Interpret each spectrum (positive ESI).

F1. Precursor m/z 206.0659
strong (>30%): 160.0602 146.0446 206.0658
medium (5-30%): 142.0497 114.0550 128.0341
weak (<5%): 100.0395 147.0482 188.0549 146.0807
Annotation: C7H12NO6+; most likely C7H11NO6 as [M+H]+. No structure assigned. Class: Carboxylic acids and derivatives. (p = 0.99). Observed at 0.9 min.
Assigned peaks: 206.0658 C7H12NO6+ precursor | 160.0602 C6H10NO4+ loss of CH2O2 | 146.0446 C5H8NO4+ loss of C2H4O2 | 142.0497 C6H8NO3+ loss of CH2O2 + H2O | 128.0341 C5H6NO3+ loss of C2H6O3 | 114.0550 C5H8NO2+ loss of C2H4O4 | 100.0395 C4H6NO2+

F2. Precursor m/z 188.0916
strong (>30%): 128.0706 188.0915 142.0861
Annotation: C8H14NO4+; most likely C8H13NO4 as [M+H]+. No structure assigned. Class: Carboxylic acids and derivatives. (p = 0.98). Observed at 0.9 min.
Chance of each structure for C8H13NO4 [M+H]+: 1-(2-carboxyethyl)pyrrolidine-2-carboxylic acid, O=C(O)CCN1CCCC1C(=O)O (0.50) | none of these (0.50)
Assigned peaks: 188.0915 C8H14NO4+ precursor | 142.0861 C7H12NO2+ loss of CH2O2 | 128.0706 C6H10NO2+ loss of C2H4O2

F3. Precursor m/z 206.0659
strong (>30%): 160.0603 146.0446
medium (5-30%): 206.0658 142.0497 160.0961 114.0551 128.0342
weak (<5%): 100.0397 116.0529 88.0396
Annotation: C7H12NO6+; most likely C7H11NO6 as [M+H]+. No structure assigned. (p = 0.96). Observed at 1.3 min.
Assigned peaks: 206.0658 C7H12NO6+ precursor | 160.0603 C6H10NO4+ loss of CH2O2 | 146.0446 C5H8NO4+ loss of C2H4O2 | 142.0497 C6H8NO3+ loss of CH2O2 + H2O | 128.0342 C5H6NO3+ loss of C2H6O3 | 114.0551 C5H8NO2+ loss of C2H4O4

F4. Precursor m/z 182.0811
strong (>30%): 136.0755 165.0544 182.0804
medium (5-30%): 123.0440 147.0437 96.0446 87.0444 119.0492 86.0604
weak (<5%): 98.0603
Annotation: Level 2: Tyrosine | C9H11NO3 | [M+H]+ | NC(Cc1ccc(O)cc1)C(=O)O. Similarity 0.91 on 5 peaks. Observed at 1.3 min.
Assigned peaks: 182.0804 C9H12NO3+ precursor | 165.0544 C9H9O3+ loss of NH3 | 147.0437 C9H7O2+ loss of H2O + NH3 | 136.0755 C8H10NO+ loss of CH2O2 | 123.0440 C7H7O2+ loss of C2H5NO | 119.0492 C8H7O+ loss of CH5NO2

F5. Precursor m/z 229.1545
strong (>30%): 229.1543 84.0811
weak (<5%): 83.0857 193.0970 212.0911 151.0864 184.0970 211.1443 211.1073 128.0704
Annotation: C11H21N2O3+; most likely C11H20N2O3 as [M+H]+. No structure assigned. (p = 0.83). Observed at 1.3 min.
Chance of each structure for C11H20N2O3 [M+H]+: 6-oxo-6-(piperidin-4-ylamino)hexanoic acid, O=C(O)CCCCC(=O)NC1CCNCC1 (0.15) | 3-methyl-5-oxo-5-(piperidin-4-ylamino)pentanoic acid, CC(CC(=O)O)CC(=O)NC1CCNCC1 (0.04) | none of these (0.81)
Assigned peaks: 229.1543 C11H21N2O3+ precursor | 211.1443 C11H19N2O2+ loss of H2O | 184.0970 C9H14NO3+ loss of C2H7N | 151.0864 C8H11N2O+ loss of C3H10O2 | 128.0704 C6H10NO2+ | 84.0811 C5H10N+ | 83.0857 C6H11+

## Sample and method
Sample origin: Solanum
Acquired on: Q Exactive Plus
Preparation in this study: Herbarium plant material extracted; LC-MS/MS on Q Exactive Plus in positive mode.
Material: herbarium plant specimen
Method: positive mode, Q Exactive Plus
Project: RFA Herbarium Solanum samples 2018
